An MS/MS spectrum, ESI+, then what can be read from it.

{"Spectrum": 1, "ChargeState": "1+", "PrecMz": 426.1683, "ions": [[280.0993, 100, "C14H18NO3S+"], [282.1150, 16, "C14H20NO3S+"], [408.1585, 10, "C19H26N3O5S+ (H2O lost)"], [281.1024, 9], [409.1424, 5, "C19H25N2O6S+ (NH3 lost)"], [250.1431, 5, "C14H20NO3+"]]}
Result: Ion formula probably C19H28N3O6S+. (p = 0.58). RT 239 s.
Chance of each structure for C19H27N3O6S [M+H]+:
- NC(CCC(=O)NC(CSCCCc1ccccc1)C(=O)NCC(=O)O)C(=O)O, p=0.18
- not listed, p=0.82

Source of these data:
Sample origin: Mus musculus
Instrument: Q Exactive
Preparation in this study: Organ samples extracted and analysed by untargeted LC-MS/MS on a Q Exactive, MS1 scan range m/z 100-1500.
Sex: female
Material: heart
Dataset: ABX 3D Mouse Plates 22-28
